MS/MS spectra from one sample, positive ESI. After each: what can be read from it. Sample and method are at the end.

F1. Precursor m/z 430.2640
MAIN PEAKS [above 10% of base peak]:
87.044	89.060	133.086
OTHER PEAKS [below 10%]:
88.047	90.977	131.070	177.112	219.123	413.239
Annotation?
Fragments: 133.086 C6H13O3+, 89.060 C4H9O2+, 87.044 C4H7O2+. C18H40NO10+; most likely C18H36O10 as [M+NH4]+. No structure assigned. (p = 1.00). RT 4.6 min.
Candidates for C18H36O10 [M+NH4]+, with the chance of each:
- CC(=O)OCCOCCOCCOCCOCCOCCOCCOCCO (in silico) (0.19)
- OCCOCCOCCOC=COCCOCCOCCOCCOCCO (0.04)
- something else (0.77)

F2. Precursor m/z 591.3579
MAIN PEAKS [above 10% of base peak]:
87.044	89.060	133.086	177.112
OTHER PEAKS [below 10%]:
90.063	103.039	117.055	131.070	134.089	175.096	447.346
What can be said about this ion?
Putatively HO-PEG13-OH (C26H54O14, [M+H]+): OCCOCCOCCOCCOCCOCCOCCOCCOCCOCCOCCOCCOCCO. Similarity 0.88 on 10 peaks. RT 4.6 min.

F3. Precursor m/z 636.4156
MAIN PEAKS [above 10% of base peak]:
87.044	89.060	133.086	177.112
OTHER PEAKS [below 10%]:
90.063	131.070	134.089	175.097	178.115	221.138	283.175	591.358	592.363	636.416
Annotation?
C28H62NO14+; most likely C28H58O14 as [M+NH4]+. No structure assigned. Likely class: Organooxygen compounds. (p = 0.94). RT 4.6 min.
Candidates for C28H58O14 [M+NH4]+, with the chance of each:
- CCOCCOCCOCCOCCOCCOCCOCCOCCOCCOCCOCCOCCOCCO (0.19)
- OCCOCCOCCOCCOCCOCCOCCCCOCCOCCOCCOCCOCCOCCO (in silico) (0.13)
- something else (0.68)

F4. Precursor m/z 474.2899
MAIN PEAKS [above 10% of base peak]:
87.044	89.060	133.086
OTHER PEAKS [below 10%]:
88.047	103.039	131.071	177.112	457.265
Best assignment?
C20H44NO11+; most likely C20H40O11 as [M+NH4]+. No structure assigned. Likely class: Organooxygen compounds. (p = 1.00). RT 4.8 min.
Candidates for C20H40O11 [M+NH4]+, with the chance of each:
- CC(=O)OCCOCCOCCOCCOCCOCCOCCOCCOCCO (in silico) (0.23)
- something else (0.77)

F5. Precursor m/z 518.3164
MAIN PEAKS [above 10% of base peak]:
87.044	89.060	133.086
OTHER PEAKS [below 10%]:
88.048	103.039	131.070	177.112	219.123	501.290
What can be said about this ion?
Level 3: related to the [M+NH4]+ ion of undecaethylene glycol, OCCOCCOCCOCCOCCOCCOCCOCCOCCOCCOCCO, with -H2 (-2.0157 Da). So [M+NH4]+ of C22H44O12. Reads as two fewer hydrogens (one more ring or double bond). The formula is firmer than the structure. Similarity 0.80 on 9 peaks. RT 4.9 min.

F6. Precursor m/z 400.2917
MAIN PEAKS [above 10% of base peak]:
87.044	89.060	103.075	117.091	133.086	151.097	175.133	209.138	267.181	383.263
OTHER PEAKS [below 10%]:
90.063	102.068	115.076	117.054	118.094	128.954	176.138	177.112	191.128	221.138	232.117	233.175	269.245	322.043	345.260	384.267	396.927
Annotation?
C18H42NO8+; most likely C18H38O8 as [M+NH4]+. No structure assigned. Likely class: Organooxygen compounds. (p = 0.93). RT 5.3 min.
Candidates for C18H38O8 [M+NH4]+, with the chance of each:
- CC(CO)OCC(C)OCC(C)OCC(C)OCCOCCOCCO (in silico) (0.06)
- OCCCOCCCOCCCOCCCOCCOCCOCCO (in silico) (0.04)
- something else (0.90)

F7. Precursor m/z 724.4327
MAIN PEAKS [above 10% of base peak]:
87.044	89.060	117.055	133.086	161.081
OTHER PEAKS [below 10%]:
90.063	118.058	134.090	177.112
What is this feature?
C31H66NO17+; most likely C31H62O17 as [M+NH4]+. No structure assigned. Likely class: Carboxylic acids and derivatives. (p = 0.96). RT 5.5 min.
Candidates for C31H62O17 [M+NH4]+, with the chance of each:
- COC(=O)COCCOCCOCCOCCOCCOCCOCCOCCOCCOCCOCCOCCOCCOCCO (0.44)
- O=C(O)CCOCCOCCOCCOCCOCCOCCOCCOCCOCCOCCOCCOCCOCCOCCO (0.09)
- something else (0.47)

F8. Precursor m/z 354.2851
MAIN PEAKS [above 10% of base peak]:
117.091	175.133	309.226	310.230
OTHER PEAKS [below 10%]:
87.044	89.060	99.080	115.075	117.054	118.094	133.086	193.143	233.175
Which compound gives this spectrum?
C17H40NO6+; most likely C17H36O6 as [M+NH4]+. No structure assigned. Likely class: Organooxygen compounds. (p = 0.96). RT 5.5 min.
Candidates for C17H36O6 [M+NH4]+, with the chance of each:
- CCOCC(C)OCC(C)OCC(C)OCC(C)OCC(C)O (0.43)
- CCOC(C)COC(C)COC(C)COC(C)COC(C)CO (0.11)
- CCOCCCOCCCOCCCOCCCOCCCO (in silico) (0.03)
- something else (0.43)

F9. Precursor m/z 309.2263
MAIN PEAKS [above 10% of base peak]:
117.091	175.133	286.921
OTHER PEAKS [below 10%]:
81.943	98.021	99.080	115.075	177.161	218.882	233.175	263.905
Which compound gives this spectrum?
Fragments: 175.133 C9H19O3+, 117.091 C6H13O2+, 115.075 C6H11O2+. C15H33O6+; most likely C15H32O6 as [M+H]+. No structure assigned. Likely class: Organooxygen compounds. (p = 0.96). RT 5.6 min.
Candidates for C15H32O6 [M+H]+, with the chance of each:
- PPG (5), CC(O)COC(C)COC(C)COC(C)COC(C)CO (0.19)
- OCCCOCCCOCCCOCCCOCCCO (0.10)
- CC(O)COCC(C)OC(C)COCC(C)OC(C)CO (0.08)
- CC(O)COC(C)COCC(C)OCC(C)OCC(C)O (0.05)
- CC(O)COCC(C)OCC(C)OCC(C)OCC(C)O (in silico) (0.03)
- something else (0.55)

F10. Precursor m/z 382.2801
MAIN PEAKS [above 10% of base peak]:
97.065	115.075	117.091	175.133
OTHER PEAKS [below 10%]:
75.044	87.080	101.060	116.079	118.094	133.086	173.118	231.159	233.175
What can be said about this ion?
C18H40NO7+; most likely C18H36O7 as [M+NH4]+. No structure assigned. Likely class: Organooxygen compounds. (p = 0.99). RT 6.4 min.
Candidates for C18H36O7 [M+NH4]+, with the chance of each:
- CC(O)COC(C)COC(C)COC(C)COC(C)COCC1CO1 (in silico) (0.07)
- CC(O)COC(C)COCC(C)OCC(C)OCC1COC(C)(C)O1 (0.04)
- CC(=O)COCC(C)OCC(C)OCC(C)OCC(C)OCC(C)O (in silico) (0.03)
- something else (0.86)

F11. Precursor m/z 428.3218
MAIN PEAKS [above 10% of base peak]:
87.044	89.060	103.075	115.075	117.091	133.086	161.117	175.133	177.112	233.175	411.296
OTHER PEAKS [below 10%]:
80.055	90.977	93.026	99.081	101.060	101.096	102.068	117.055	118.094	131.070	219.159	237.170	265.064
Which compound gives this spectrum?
C20H46NO8+; most likely C20H42O8 as [M+NH4]+. No structure assigned. (p = 0.97). RT 6.4 min.

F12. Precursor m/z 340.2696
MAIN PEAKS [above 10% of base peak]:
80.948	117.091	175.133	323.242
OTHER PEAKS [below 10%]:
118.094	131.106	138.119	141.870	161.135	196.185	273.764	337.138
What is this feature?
C16H38NO6+; most likely C16H34O6 as [M+NH4]+. No structure assigned. Likely class: Organooxygen compounds. (p = 0.95). RT 6.5 min.
Candidates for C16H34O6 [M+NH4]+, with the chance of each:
- COCC(C)OCC(C)OCC(C)OCC(C)OCC(C)O (0.17)
- COCCCOCCCOCCCOCCCOCCCO (in silico) (0.14)
- COC(C)COC(C)COC(C)COC(C)COC(C)CO (0.12)
- something else (0.57)

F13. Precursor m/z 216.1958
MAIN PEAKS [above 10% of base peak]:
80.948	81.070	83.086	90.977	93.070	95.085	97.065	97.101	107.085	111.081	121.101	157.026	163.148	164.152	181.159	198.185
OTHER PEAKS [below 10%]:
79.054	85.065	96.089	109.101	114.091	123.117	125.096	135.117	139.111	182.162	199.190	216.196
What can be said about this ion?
Composition C12H26NO2+; not identified further. (p = 1.00). RT 6.7 min.
Candidates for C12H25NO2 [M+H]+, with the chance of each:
- 12-hydroxydodecanamide, NC(=O)CCCCCCCCCCCO (0.14)
- 3-hydroxydodecanamide, CCCCCCCCCC(O)CC(N)=O (0.07)
- something else (0.79)

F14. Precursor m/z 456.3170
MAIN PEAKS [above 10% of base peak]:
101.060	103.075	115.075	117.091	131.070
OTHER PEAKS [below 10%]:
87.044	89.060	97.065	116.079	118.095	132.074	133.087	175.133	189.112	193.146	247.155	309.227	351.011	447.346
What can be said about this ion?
C21H46NO9+; most likely C21H42O9 as [M+NH4]+. No structure assigned. Likely class: Organooxygen compounds. (p = 0.95). RT 7.1 min.
Candidates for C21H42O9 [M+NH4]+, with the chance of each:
- CC(O)COC(C)COC(C)COC(C)COC(C)COC(C)COC(C)C(=O)O (in silico) (0.19)
- CC(O)COC(C)COC(C)COC(C)COC(C)COC(C)COCCC(=O)O (0.08)
- something else (0.73)

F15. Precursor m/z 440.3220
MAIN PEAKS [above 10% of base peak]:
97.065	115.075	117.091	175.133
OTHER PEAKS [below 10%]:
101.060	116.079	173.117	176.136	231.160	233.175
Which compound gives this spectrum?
Fragment formulas: 175.133 C9H19O3+, 117.091 C6H13O2+, 115.075 C6H11O2+, 97.065 C6H9O+. C21H46NO8+; most likely C21H42O8 as [M+NH4]+. No structure assigned. Likely class: Organooxygen compounds. (p = 0.99). RT 7.2 min.
Candidates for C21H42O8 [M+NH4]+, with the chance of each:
- CC(O)COC(C)COC(C)COC(C)COC(C)COC(C)COCC1CO1 (in silico) (0.13)
- something else (0.87)

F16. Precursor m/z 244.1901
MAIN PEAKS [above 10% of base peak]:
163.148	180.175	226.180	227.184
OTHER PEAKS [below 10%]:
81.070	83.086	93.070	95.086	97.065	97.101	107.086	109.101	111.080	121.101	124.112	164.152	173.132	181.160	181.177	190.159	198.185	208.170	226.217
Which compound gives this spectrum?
C13H26NO3+; most likely C13H25NO3 as [M+H]+. No structure assigned. Likely class: Fatty Acyls. (p = 0.97). RT 7.3 min.
Candidates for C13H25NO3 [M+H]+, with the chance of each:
- 13-amino-13-oxotridecanoic acid, NC(=O)CCCCCCCCCCCC(=O)O (in silico) (0.21)
- something else (0.79)

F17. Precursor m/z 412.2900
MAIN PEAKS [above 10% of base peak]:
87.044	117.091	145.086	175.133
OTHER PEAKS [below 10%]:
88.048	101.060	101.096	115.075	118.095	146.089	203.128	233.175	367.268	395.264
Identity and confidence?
Main product ions: 233.175 C12H25O4+, 203.128 C10H19O4+, 175.133 C9H19O3+, 145.086 C7H13O3+, 117.091 C6H13O2+, 87.044 C4H7O2+. C19H42NO8+; most likely C19H38O8 as [M+NH4]+. No structure assigned. (p = 0.97). RT 7.6 min.
Candidates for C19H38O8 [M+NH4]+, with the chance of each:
- CC(O)COC(C)COC(C)COC(C)COC(C)COC(C)COC=O (in silico) (0.14)
- CC(COC(C)COC(C)COC(C)COC(C)COC(C)CO)OC=O (in silico) (0.06)
- something else (0.80)

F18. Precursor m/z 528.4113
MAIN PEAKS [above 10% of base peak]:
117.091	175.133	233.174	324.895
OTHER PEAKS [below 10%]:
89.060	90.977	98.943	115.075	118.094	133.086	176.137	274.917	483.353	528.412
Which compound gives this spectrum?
C26H58NO9+; most likely C26H54O9 as [M+NH4]+. No structure assigned. Likely class: Organooxygen compounds. (p = 0.94). RT 7.7 min.
Candidates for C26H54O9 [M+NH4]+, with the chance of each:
- CCOC(C)COC(C)COC(C)COC(C)COC(C)COC(C)COC(C)COC(C)CO (0.24)
- CCOCC(C)OCC(C)OCC(C)OCC(C)OCC(C)OCC(C)OCC(C)OCC(C)O (0.17)
- something else (0.59)

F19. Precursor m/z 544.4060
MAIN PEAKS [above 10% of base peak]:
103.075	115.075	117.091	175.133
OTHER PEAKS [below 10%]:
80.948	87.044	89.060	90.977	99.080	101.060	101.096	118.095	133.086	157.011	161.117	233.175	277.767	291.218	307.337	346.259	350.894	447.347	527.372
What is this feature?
C26H58NO10+; most likely C26H54O10 as [M+NH4]+. No structure assigned. (p = 0.97). RT 7.7 min.
Candidates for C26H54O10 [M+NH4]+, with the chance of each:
- CC(O)COC(C)COC(C)COC(C)COC(C)COC(C)COC(C)COC(C)COCCO (in silico) (0.10)
- CC(CO)OCC(C)OCC(C)OCC(C)OCC(C)OCC(C)OCC(C)OCC(C)OCCO (in silico) (0.05)
- something else (0.85)

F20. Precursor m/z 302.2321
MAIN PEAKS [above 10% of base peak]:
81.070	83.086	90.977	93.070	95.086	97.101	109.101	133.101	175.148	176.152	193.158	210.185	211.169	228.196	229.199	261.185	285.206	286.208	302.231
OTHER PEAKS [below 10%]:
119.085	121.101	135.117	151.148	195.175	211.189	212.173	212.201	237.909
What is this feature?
Tentative composition C16H32NO4+. This ion alone may not settle the call. (p = 0.60). RT 7.7 min.

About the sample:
Instrument: Q Exactive
Run type: blank
Method: positive mode
Study: Marine DOM Hawaii K-Bay Survey
